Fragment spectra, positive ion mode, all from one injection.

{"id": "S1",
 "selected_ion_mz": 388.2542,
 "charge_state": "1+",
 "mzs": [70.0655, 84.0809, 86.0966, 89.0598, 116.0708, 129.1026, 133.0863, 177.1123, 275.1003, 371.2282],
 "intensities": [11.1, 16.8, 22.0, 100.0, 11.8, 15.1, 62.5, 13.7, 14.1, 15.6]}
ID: Ion formula C16H38NO9+; adduct and structure open. Likely class: Organooxygen compounds. Retention time: 144 s.
Peak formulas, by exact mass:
  89.0598: C4H9O2+
  133.0863: C6H13O3+
  177.1123: C8H17O4+
  371.2282: C16H35O9+ (loss of NH3)

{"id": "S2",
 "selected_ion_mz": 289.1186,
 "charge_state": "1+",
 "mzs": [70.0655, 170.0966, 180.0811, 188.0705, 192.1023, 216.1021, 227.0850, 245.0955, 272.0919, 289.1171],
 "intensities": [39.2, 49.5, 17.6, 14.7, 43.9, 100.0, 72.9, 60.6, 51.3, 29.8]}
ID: C15H17N2O4+; most likely C15H16N2O4 as [M+H]+. No structure assigned. Likely class: Harmala alkaloids. Retention time: 144 s.
Structure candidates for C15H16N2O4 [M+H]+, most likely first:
  O=C(O)CCC1NC(C(=O)O)Cc2c1[nH]c1ccccc21, p=50%
  O=C(O)CCC1(C(=O)O)NCCc2c1[nH]c1ccccc21, p=5%
  none of these, p=45%
Peak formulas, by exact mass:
  70.0655: C4H8N+
  170.0966: C12H12N+ (loss of C3H5NO4)
  180.0811: C13H10N+ (loss of C2H7NO4)
  188.0705: C11H10NO2+ (loss of C4H7NO2)
  192.1023: C11H14NO2+ (loss of C4H3NO2)
  216.1021: C13H14NO2+ (loss of C2H3NO2)
  272.0919: C15H14NO4+ (loss of NH3)
  289.1171: C15H17N2O4+ precursor

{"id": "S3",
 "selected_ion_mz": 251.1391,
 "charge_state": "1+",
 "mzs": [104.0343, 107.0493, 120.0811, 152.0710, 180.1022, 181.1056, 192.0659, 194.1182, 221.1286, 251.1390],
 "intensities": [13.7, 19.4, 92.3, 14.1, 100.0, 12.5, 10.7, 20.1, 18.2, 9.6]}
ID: C13H19N2O3+; most likely C13H18N2O3 as [M+H]+. No structure assigned. Likely class: Carboxylic acids and derivatives. Retention time: 144 s.
Structure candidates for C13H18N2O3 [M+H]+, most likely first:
  COC(=O)C(Cc1ccccc1)NC(=O)C(C)N, p=18%
  none of these, p=82%
Peak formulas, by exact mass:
  104.0343: C3H6NO3+ (loss of C10H13N)
  107.0493: C7H7O+ (loss of C6H12N2O2)
  120.0811: C8H10N+ (loss of C5H9NO3)
  152.0710: C8H10NO2+ (loss of C5H9NO)
  180.1022: C10H14NO2+ (loss of C3H5NO)
  192.0659: C10H10NO3+ (loss of C3H9N)
  194.1182: C11H16NO2+ (loss of C2H3NO)
  221.1286: C12H17N2O2+ (loss of CH2O)
  251.1390: C13H19N2O3+ precursor

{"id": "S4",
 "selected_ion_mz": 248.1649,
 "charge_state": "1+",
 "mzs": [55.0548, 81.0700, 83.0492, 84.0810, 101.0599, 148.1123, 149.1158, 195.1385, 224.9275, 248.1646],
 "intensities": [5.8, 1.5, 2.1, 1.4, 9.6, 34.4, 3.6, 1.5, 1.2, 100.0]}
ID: Ion formula C15H22NO2+; adduct and structure open. Retention time: 146 s.
Peak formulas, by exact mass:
  55.0548: C4H7+ (loss of C11H15NO2)
  81.0700: C6H9+ (loss of C9H13NO2)
  83.0492: C5H7O+ (loss of C10H15NO)
  84.0810: C5H10N+ (loss of C10H12O2)
  101.0599: C5H9O2+ (loss of C10H13N)
  148.1123: C10H14N+ (loss of C5H8O2)
  195.1385: C12H19O2+ (loss of C3H3N)
  248.1646: C15H22NO2+ precursor

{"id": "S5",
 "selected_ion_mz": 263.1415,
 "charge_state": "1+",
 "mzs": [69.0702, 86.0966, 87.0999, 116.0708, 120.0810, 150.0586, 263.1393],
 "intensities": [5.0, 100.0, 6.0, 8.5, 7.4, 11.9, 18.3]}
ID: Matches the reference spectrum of H-Ile-Met-OH. Formula C11H22N2O3S, ion [M+H]+, structure C(C)(CC)C(N)C(=O)NC(CCSC)C(=O)O. The spectrum does not separate it from Leu-met (CSCCC(NC(=O)C(N)CC(C)C)C(=O)O). Compound class: Organic acids and derivatives / Carboxylic acids and derivatives. Retention time: 146 s.
Peak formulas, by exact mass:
  69.0702: C5H9+ (loss of C6H14N2O3S)
  86.0966: C5H12N+ (loss of C6H11NO3S)
  120.0810: C8H10N+ (loss of C3H13NO3S)
  150.0586: C5H12NO2S+ (loss of C6H11NO)

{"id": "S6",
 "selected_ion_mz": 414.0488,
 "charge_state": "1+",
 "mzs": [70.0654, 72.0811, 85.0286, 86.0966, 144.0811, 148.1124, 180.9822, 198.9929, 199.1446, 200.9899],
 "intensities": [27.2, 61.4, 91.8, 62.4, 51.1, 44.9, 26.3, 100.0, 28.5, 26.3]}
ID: Ion formula C12H23Cl3NO8+; adduct and structure open. Likely class: Organooxygen compounds. Retention time: 147 s.
Peak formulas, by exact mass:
  85.0286: C4H5O2+
  180.9822: C6H7Cl2O2+
  198.9929: C6H9Cl2O3+

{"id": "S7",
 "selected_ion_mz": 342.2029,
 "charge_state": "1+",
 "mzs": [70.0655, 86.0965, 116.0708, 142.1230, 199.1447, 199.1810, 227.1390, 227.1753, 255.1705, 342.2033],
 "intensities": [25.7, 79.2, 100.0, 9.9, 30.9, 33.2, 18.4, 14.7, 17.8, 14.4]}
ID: C16H28N3O5+; most likely C16H27N3O5 as [M+H]+. No structure assigned. Retention time: 149 s.
Peak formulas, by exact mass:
  70.0655: C4H8N+
  86.0965: C5H12N+
  116.0708: C5H10NO2+
  142.1230: C8H16NO+
  199.1447: C10H19N2O2+ (loss of C6H9NO3)
  199.1810: C11H23N2O+ (loss of C5H5NO4)
  227.1390: C11H19N2O3+ (loss of C5H9NO2)
  227.1753: C12H23N2O2+ (loss of C4H5NO3)
  255.1705: C13H23N2O3+ (loss of C3H5NO2)
  342.2033: C16H28N3O5+ precursor

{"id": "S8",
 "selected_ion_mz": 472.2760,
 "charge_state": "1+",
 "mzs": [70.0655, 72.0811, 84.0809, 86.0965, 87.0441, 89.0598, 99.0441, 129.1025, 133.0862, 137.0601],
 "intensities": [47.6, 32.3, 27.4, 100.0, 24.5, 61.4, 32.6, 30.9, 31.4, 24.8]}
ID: Ion formula C20H42NO11+; adduct and structure open. Retention time: 151 s.
Peak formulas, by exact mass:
  87.0441: C4H7O2+
  89.0598: C4H9O2+
  99.0441: C5H7O2+
  133.0862: C6H13O3+
  137.0601: C8H9O2+

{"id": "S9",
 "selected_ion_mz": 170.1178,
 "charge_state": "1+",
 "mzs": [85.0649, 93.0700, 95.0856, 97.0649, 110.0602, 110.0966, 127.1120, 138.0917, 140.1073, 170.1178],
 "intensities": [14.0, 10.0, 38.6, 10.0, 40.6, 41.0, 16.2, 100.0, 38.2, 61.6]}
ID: Ion formula C9H16NO2+; adduct and structure open. Retention time: 151 s.
Peak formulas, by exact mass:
  85.0649: C5H9O+ (loss of C4H7NO)
  93.0700: C7H9+ (loss of C2H7NO2)
  95.0856: C7H11+ (loss of C2H5NO2)
  97.0649: C6H9O+ (loss of C3H7NO)
  110.0602: C6H8NO+ (loss of C3H8O)
  110.0966: C7H12N+ (loss of C2H4O2)
  127.1120: C8H15O+ (loss of HNCO)
  138.0917: C8H12NO+ (loss of CH4O)
  140.1073: C8H14NO+ (loss of CH2O)
  170.1178: C9H16NO2+ precursor

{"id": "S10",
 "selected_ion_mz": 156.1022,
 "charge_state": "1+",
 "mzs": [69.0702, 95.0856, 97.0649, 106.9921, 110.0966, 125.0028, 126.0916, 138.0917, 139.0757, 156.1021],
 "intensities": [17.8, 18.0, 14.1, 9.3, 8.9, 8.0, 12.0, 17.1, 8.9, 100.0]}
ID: Ion formula C8H14NO2+; adduct and structure open. Retention time: 151 s.
Peak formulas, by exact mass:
  69.0702: C5H9+ (loss of C3H5NO2)
  95.0856: C7H11+ (loss of CH3NO2)
  97.0649: C6H9O+ (loss of C2H5NO)
  110.0966: C7H12N+ (loss of CH2O2)
  126.0916: C7H12NO+ (loss of CH2O)
  138.0917: C8H12NO+ (loss of H2O)
  139.0757: C8H11O2+ (loss of NH3)
  156.1021: C8H14NO2+ precursor

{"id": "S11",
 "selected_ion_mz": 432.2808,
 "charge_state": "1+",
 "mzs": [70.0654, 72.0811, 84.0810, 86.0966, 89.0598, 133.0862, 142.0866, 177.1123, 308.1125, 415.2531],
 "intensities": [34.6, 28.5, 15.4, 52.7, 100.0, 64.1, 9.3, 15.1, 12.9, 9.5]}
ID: Ion formula C18H42NO10+; adduct and structure open. Likely class: Organooxygen compounds. Retention time: 152 s.
Peak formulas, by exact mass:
  89.0598: C4H9O2+
  133.0862: C6H13O3+
  177.1123: C8H17O4+
  415.2531: C18H39O10+ (loss of NH3)

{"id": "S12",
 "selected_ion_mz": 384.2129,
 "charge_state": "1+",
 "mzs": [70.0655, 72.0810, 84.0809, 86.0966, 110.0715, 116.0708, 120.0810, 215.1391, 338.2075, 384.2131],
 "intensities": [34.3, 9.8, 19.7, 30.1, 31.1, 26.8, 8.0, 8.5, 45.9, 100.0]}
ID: C18H30N3O6+; most likely C18H29N3O6 as [M+H]+. No structure assigned. Retention time: 152 s.
Structure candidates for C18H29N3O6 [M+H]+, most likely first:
  CCCNC(=O)C1OC1C(=O)NC(C(=O)N1CCCC1C(=O)O)C(C)CC, p=19%
  none of these, p=81%
Peak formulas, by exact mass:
  70.0655: C4H8N+
  72.0810: C4H10N+
  84.0809: C5H10N+
  86.0966: C5H12N+
  110.0715: C5H8N3+
  116.0708: C5H10NO2+
  120.0810: C8H10N+
  215.1391: C10H19N2O3+ (loss of C8H11NO3)
  338.2075: C17H28N3O4+ (loss of CH2O2)
  384.2131: C18H30N3O6+ precursor

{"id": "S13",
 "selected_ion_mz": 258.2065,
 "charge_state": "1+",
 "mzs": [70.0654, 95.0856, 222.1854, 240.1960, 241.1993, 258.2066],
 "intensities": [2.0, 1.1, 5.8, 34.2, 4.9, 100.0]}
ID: C14H28NO3+; most likely C14H27NO3 as [M+H]+. No structure assigned. Retention time: 153 s.
Structure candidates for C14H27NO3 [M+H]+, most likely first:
  CC1NC(CCCCCCCC(=O)O)CCC1O, p=21%
  none of these, p=79%
Peak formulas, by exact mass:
  70.0654: C4H8N+ (loss of C10H20O3)
  222.1854: C14H24NO+ (loss of 2 H2O)
  240.1960: C14H26NO2+ (loss of H2O)
  258.2066: C14H28NO3+ precursor

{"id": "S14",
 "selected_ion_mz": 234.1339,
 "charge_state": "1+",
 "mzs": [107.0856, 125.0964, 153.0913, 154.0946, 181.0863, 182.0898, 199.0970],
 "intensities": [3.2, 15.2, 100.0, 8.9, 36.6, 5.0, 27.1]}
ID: C10H20NO5+; most likely C10H16O5 as [M+NH4]+. No structure assigned. Retention time: 154 s.
Peak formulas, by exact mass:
  125.0964: C8H13O+ (loss of C2H7NO4)
  153.0913: C9H13O2+ (loss of CH7NO3)
  181.0863: C10H13O3+ (loss of 2 H2O + NH3)
  199.0970: C10H15O4+ (loss of H2O + NH3)

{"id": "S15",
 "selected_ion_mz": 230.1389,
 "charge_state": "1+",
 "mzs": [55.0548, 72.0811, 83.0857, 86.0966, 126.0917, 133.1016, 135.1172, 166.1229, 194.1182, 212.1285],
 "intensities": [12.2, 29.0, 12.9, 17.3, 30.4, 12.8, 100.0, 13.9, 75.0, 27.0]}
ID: Ion formula C11H20NO4+; adduct and structure open. Retention time: 155 s.
Peak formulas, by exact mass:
  55.0548: C4H7+ (loss of C7H13NO4)
  72.0811: C4H10N+ (loss of C7H10O4)
  83.0857: C6H11+ (loss of C5H9NO4)
  86.0966: C5H12N+ (loss of C6H8O4)
  126.0917: C7H12NO+ (loss of C4H8O3)
  133.1016: C10H13+ (loss of CH7NO4)
  135.1172: C10H15+ (loss of CH5NO4)
  166.1229: C10H16NO+ (loss of CH2O2 + H2O)
  194.1182: C11H16NO2+ (loss of 2 H2O)
  212.1285: C11H18NO3+ (loss of H2O)

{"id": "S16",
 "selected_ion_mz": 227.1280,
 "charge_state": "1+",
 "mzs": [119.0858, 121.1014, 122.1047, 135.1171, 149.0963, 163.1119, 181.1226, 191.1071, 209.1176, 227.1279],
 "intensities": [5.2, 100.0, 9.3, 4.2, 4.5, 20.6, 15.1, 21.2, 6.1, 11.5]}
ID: Ion formula C12H19O4+; adduct and structure open. Retention time: 156 s.
Peak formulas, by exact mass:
  119.0858: C9H11+ (loss of C3H8O4)
  121.1014: C9H13+ (loss of C3H6O4)
  135.1171: C10H15+ (loss of C2H4O4)
  149.0963: C10H13O+ (loss of C2H6O3)
  163.1119: C11H15O+ (loss of CH2O2 + H2O)
  181.1226: C11H17O2+ (loss of CH2O2)
  191.1071: C12H15O2+ (loss of 2 H2O)
  209.1176: C12H17O3+ (loss of H2O)
  227.1279: C12H19O4+ precursor

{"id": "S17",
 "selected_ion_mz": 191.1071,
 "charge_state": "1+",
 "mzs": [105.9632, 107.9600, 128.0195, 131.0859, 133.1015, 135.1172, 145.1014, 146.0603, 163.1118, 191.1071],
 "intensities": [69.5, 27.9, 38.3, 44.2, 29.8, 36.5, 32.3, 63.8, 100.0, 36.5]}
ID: Ion formula C12H15O2+; adduct and structure open. Retention time: 157 s.
Peak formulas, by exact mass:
  131.0859: C10H11+ (loss of C2H4O2)
  133.1015: C10H13+ (loss of C2H2O2)
  135.1172: C10H15+ (loss of C2O2)
  145.1014: C11H13+ (loss of CH2O2)
  163.1118: C11H15O+ (loss of CO)
  191.1071: C12H15O2+ precursor

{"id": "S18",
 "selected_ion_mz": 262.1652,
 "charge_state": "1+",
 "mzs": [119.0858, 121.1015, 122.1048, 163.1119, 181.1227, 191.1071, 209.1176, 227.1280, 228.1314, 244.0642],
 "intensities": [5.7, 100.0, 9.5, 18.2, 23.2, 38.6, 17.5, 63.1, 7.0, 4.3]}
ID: C12H24NO5+; most likely C12H20O5 as [M+NH4]+. No structure assigned. Retention time: 157 s.
Peak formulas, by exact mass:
  119.0858: C9H11+ (loss of C3H13NO5)
  121.1015: C9H13+ (loss of C3H11NO5)
  163.1119: C11H15O+ (loss of CH9NO4)
  181.1227: C11H17O2+ (loss of CH7NO3)
  191.1071: C12H15O2+ (loss of H9NO3)
  209.1176: C12H17O3+ (loss of 2 H2O + NH3)
  227.1280: C12H19O4+ (loss of H2O + NH3)

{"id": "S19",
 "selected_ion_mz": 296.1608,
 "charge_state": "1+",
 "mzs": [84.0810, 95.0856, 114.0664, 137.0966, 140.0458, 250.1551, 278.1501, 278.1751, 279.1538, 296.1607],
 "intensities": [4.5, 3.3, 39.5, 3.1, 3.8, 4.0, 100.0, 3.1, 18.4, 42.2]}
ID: C14H22N3O4+; most likely C14H21N3O4 as [M+H]+. No structure assigned. Retention time: 159 s.
Peak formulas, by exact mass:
  84.0810: C5H10N+
  114.0664: C4H8N3O+ (loss of C10H14O3)
  250.1551: C13H20N3O2+ (loss of CH2O2)
  278.1501: C14H20N3O3+ (loss of H2O)
  296.1607: C14H22N3O4+ precursor

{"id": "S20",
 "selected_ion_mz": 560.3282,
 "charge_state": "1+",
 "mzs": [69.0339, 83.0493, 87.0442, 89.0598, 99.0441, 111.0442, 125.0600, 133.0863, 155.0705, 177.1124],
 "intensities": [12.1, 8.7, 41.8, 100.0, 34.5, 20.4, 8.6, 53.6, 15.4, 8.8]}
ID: C24H50NO13+; most likely C24H46O13 as [M+NH4]+. No structure assigned. Retention time: 160 s.
Peak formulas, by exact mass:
  69.0339: C4H5O+
  83.0493: C5H7O+
  87.0442: C4H7O2+
  89.0598: C4H9O2+
  99.0441: C5H7O2+
  111.0442: C6H7O2+
  125.0600: C7H9O2+
  133.0863: C6H13O3+
  155.0705: C8H11O3+
  177.1124: C8H17O4+

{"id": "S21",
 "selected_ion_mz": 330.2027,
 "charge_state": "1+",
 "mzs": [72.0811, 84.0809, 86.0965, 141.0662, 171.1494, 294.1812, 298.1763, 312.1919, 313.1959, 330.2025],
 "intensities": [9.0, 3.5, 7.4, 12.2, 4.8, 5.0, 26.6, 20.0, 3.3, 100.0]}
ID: Ion formula C15H28N3O5+; adduct and structure open. Retention time: 160 s.
Peak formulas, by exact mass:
  72.0811: C4H10N+
  84.0809: C5H10N+
  86.0965: C5H12N+
  141.0662: C6H9N2O2+ (loss of C9H19NO3)
  171.1494: C9H19N2O+ (loss of C6H9NO4)
  294.1812: C15H24N3O3+ (loss of 2 H2O)
  298.1763: C14H24N3O4+ (loss of CH4O)
  312.1919: C15H26N3O4+ (loss of H2O)
  330.2025: C15H28N3O5+ precursor

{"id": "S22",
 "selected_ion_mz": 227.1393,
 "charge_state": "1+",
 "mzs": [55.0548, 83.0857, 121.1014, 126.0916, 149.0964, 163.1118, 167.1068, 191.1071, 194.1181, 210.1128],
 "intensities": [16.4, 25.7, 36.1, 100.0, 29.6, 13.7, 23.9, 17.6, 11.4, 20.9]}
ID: C11H19N2O3+; most likely C11H18N2O3 as [M+H]+. No structure assigned. Retention time: 160 s.
Peak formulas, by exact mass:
  55.0548: C4H7+ (loss of C7H12N2O3)
  83.0857: C6H11+ (loss of C5H8N2O3)
  121.1014: C9H13+ (loss of C2H6N2O3)
  126.0916: C7H12NO+ (loss of C4H7NO2)
  149.0964: C10H13O+ (loss of CH6N2O2)
  167.1068: C10H15O2+ (loss of CH4N2O)
  210.1128: C11H16NO3+ (loss of NH3)

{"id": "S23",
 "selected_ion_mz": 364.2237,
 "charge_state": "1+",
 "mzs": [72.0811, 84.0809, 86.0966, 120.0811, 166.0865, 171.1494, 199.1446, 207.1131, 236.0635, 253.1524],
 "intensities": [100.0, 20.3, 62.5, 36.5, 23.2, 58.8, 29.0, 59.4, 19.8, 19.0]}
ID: C19H30N3O4+; most likely C19H29N3O4 as [M+H]+. No structure assigned. Likely class: Polypeptides. Retention time: 161 s.
Structure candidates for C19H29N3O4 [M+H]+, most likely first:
  Val-Val-Phe, CC(C)C(N)C(=O)NC(C(=O)NC(Cc1ccccc1)C(=O)O)C(C)C, p=11%
  none of these, p=89%
Peak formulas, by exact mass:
  72.0811: C4H10N+
  84.0809: C5H10N+
  86.0966: C5H12N+
  120.0811: C8H10N+
  166.0865: C9H12NO2+ (loss of C10H18N2O2)
  171.1494: C9H19N2O+ (loss of C10H11NO3)
  199.1446: C10H19N2O2+ (loss of C9H11NO2)
  207.1131: C11H15N2O2+ (loss of C8H15NO2)

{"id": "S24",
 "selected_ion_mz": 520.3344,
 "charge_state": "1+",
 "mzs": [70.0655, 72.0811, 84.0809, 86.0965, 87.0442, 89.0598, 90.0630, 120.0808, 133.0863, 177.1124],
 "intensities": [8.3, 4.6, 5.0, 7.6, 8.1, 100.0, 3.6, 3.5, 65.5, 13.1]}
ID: Ion formula C22H50NO12+; adduct and structure open. Likely class: Organooxygen compounds. Retention time: 161 s.
Peak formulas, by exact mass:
  87.0442: C4H7O2+
  89.0598: C4H9O2+
  133.0863: C6H13O3+
  177.1124: C8H17O4+

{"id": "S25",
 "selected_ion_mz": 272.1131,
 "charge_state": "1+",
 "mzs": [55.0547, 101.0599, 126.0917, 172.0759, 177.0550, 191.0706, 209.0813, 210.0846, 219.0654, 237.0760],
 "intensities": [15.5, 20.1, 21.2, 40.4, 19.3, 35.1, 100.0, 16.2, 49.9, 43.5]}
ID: Ion formula C12H18NO6+; adduct and structure open. Retention time: 161 s.
Peak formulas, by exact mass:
  55.0547: C4H7+
  101.0599: C5H9O2+ (loss of C7H9NO4)
  172.0759: C11H10NO+ (loss of CH8O5)
  177.0550: C10H9O3+ (loss of C2H9NO3)
  191.0706: C11H11O3+ (loss of CH7NO3)
  209.0813: C11H13O4+ (loss of CH5NO2)
  219.0654: C12H11O4+ (loss of 2 H2O + NH3)
  237.0760: C12H13O5+ (loss of H2O + NH3)

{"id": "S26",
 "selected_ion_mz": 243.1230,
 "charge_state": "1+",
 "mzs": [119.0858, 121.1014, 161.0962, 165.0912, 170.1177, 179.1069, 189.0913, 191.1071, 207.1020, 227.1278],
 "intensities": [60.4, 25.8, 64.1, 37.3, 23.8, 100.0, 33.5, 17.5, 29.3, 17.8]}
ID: C12H19O5+ fits the precursor and fragments; [M+H]+ of C12H18O5. Structure not assigned. Retention time: 162 s.
Peak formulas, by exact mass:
  119.0858: C9H11+ (loss of C3H8O5)
  121.1014: C9H13+ (loss of C3H6O5)
  161.0962: C11H13O+ (loss of CH6O4)
  165.0912: C10H13O2+ (loss of C2H6O3)
  179.1069: C11H15O2+ (loss of CH2O2 + H2O)
  189.0913: C12H13O2+ (loss of 3 H2O)
  207.1020: C12H15O3+ (loss of 2 H2O)

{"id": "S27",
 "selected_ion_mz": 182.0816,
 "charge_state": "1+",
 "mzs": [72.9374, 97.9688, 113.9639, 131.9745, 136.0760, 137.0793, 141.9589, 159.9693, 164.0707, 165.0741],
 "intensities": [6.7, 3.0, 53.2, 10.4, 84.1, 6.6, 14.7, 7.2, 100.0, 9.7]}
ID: C9H12NO3+; most likely C9H11NO3 as [M+H]+. No structure assigned. Retention time: 162 s.
Peak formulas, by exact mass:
  136.0760: C8H10NO+ (loss of CH2O2)
  164.0707: C9H10NO2+ (loss of H2O)

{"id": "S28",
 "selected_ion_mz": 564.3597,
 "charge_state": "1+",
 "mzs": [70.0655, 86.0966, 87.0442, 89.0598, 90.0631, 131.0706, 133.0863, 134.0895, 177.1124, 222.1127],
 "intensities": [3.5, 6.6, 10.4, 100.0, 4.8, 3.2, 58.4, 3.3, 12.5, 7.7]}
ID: Ion formula C24H54NO13+; adduct and structure open. Likely class: Organooxygen compounds. Retention time: 165 s.
Peak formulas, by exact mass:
  87.0442: C4H7O2+
  89.0598: C4H9O2+
  133.0863: C6H13O3+
  177.1124: C8H17O4+
  222.1127: C12H16NO3+

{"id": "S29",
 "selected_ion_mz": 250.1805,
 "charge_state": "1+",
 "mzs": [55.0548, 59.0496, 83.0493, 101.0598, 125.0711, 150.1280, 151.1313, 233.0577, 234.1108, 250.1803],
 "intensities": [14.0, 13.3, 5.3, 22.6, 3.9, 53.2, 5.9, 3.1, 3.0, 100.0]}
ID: Ion formula C15H24NO2+; adduct and structure open. Retention time: 165 s.
Peak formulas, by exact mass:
  55.0548: C4H7+ (loss of C11H17NO2)
  59.0496: C3H7O+ (loss of C12H17NO)
  83.0493: C5H7O+ (loss of C10H17NO)
  101.0598: C5H9O2+ (loss of C10H15N)
  150.1280: C10H16N+ (loss of C5H8O2)
  250.1803: C15H24NO2+ precursor

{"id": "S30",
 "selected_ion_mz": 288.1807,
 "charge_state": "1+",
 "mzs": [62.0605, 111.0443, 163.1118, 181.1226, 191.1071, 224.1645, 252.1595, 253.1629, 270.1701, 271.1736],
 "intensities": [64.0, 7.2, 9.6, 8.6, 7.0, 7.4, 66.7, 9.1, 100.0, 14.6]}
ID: C14H26NO5+; most likely C14H25NO5 as [M+H]+. No structure assigned. Retention time: 167 s.
Structure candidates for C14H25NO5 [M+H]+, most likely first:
  O=C(O)CCCCCCCC(=O)CCC(=O)NCCO, p=31%
  none of these, p=69%
Peak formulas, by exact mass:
  62.0605: C2H8NO+
  111.0443: C6H7O2+ (loss of C8H19NO3)
  163.1118: C11H15O+ (loss of C3H11NO4)
  181.1226: C11H17O2+ (loss of C3H9NO3)
  191.1071: C12H15O2+ (loss of C2H11NO3)
  224.1645: C13H22NO2+ (loss of CH2O2 + H2O)
  252.1595: C14H22NO3+ (loss of 2 H2O)
  270.1701: C14H24NO4+ (loss of H2O)

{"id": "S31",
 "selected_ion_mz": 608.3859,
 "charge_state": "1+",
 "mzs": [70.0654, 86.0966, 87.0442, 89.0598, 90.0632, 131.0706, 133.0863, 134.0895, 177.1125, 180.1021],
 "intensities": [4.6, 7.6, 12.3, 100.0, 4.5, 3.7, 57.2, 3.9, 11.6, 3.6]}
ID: Ion formula C26H58NO14+; adduct and structure open. Likely class: Organooxygen compounds. Retention time: 169 s.
Peak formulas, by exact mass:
  87.0442: C4H7O2+
  89.0598: C4H9O2+
  133.0863: C6H13O3+
  177.1125: C8H17O4+

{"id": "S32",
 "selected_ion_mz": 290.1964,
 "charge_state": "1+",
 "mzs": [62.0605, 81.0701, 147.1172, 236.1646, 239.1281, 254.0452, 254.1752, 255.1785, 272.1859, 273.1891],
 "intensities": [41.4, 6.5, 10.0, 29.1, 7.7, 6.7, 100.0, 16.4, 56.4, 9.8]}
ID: C14H28NO5+; most likely C14H27NO5 as [M+H]+. No structure assigned. Retention time: 169 s.
Peak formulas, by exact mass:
  62.0605: C2H8NO+
  81.0701: C6H9+
  147.1172: C11H15+ (loss of C3H13NO5)
  236.1646: C14H22NO2+ (loss of 3 H2O)
  254.1752: C14H24NO3+ (loss of 2 H2O)
  272.1859: C14H26NO4+ (loss of H2O)

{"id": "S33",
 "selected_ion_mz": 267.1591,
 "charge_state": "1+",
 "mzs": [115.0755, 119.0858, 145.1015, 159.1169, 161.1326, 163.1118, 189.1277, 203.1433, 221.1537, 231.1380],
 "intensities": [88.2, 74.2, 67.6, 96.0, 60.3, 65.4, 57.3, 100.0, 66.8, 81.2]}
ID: Ion formula C15H23O4+; adduct and structure open. Retention time: 169 s.
Peak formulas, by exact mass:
  115.0755: C6H11O2+ (loss of C9H12O2)
  119.0858: C9H11+ (loss of C6H12O4)
  145.1015: C11H13+ (loss of C4H10O4)
  159.1169: C12H15+ (loss of C3H8O4)
  161.1326: C12H17+ (loss of C3H6O4)
  163.1118: C11H15O+ (loss of C4H8O3)
  189.1277: C13H17O+ (loss of C2H6O3)
  203.1433: C14H19O+ (loss of CH2O2 + H2O)
  221.1537: C14H21O2+ (loss of CH2O2)
  231.1380: C15H19O2+ (loss of 2 H2O)

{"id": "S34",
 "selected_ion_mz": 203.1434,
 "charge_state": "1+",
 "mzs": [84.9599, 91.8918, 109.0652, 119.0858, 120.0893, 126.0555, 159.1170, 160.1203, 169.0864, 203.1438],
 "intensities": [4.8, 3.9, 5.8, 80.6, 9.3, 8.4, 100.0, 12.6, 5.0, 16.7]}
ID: Ion formula C14H19O+; adduct and structure open. Retention time: 170 s.
Peak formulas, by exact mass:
  109.0652: C7H9O+ (loss of C7H10)
  119.0858: C9H11+ (loss of C5H8O)
  159.1170: C12H15+ (loss of C2H4O)
  203.1438: C14H19O+ precursor

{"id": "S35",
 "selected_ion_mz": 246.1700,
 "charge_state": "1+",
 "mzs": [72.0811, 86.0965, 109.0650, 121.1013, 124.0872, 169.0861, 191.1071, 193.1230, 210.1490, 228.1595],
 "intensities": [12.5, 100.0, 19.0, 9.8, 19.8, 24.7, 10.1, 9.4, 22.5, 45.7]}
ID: Ion formula C12H24NO4+; adduct and structure open. Retention time: 173 s.
Peak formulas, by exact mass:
  72.0811: C4H10N+ (loss of C8H14O4)
  86.0965: C5H12N+ (loss of C7H12O4)
  109.0650: C7H9O+ (loss of C5H15NO3)
  121.1013: C9H13+ (loss of C3H11NO4)
  169.0861: C9H13O3+ (loss of C3H11NO)
  193.1230: C12H17O2+ (loss of 2 H2O + NH3)
  210.1490: C12H20NO2+ (loss of 2 H2O)
  228.1595: C12H22NO3+ (loss of H2O)

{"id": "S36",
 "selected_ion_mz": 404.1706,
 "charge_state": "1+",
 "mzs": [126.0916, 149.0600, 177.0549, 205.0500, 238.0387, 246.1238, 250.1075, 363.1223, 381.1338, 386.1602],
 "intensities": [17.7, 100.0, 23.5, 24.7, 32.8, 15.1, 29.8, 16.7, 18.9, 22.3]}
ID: Ion formula C21H26NO7+; adduct and structure open. Retention time: 175 s.
Peak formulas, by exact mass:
  126.0916: C7H12NO+
  149.0600: C9H9O2+
  177.0549: C10H9O3+
  205.0500: C11H9O4+ (loss of C10H17NO3)
  250.1075: C13H16NO4+ (loss of C8H10O3)
  386.1602: C21H24NO6+ (loss of H2O)

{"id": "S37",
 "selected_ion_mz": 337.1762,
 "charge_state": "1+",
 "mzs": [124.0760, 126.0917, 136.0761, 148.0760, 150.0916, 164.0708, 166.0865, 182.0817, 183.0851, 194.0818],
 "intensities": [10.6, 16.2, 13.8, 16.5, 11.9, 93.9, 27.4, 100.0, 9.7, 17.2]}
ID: C17H25N2O5+; most likely C17H24N2O5 as [M+H]+. No structure assigned. Retention time: 177 s.
Peak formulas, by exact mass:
  124.0760: C7H10NO+
  126.0917: C7H12NO+
  136.0761: C8H10NO+
  148.0760: C9H10NO+ (loss of C8H15NO4)
  150.0916: C9H12NO+ (loss of C8H13NO4)
  164.0708: C9H10NO2+ (loss of C8H15NO3)
  166.0865: C9H12NO2+ (loss of C8H13NO3)
  182.0817: C9H12NO3+ (loss of C8H13NO2)
  194.0818: C10H12NO3+ (loss of C7H13NO2)

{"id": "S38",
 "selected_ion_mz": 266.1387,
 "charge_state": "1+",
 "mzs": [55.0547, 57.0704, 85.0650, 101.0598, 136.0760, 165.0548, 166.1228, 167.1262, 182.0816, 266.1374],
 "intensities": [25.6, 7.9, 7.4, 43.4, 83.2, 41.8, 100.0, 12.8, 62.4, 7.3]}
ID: Ion formula C14H20NO4+; adduct and structure open. Likely class: Carboxylic acids and derivatives. Retention time: 178 s.
Peak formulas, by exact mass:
  55.0547: C4H7+
  57.0704: C4H9+
  85.0650: C5H9O+ (loss of C9H11NO3)
  101.0598: C5H9O2+ (loss of C9H11NO2)
  136.0760: C8H10NO+ (loss of C6H10O3)
  165.0548: C9H9O3+ (loss of C5H11NO)
  166.1228: C10H16NO+ (loss of C4H4O3)
  182.0816: C9H12NO3+ (loss of C5H8O)
  266.1374: C14H20NO4+ precursor

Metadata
Species: Homo sapiens
Mass spectrometer: Q Exactive
Preparation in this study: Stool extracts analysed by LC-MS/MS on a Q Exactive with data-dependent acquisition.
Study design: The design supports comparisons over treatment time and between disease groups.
Time: week 14
Material: feces
Clinical group: ulcerative colitis
Dataset: Untargeted Metabolomics Samples UCSD
MassIVE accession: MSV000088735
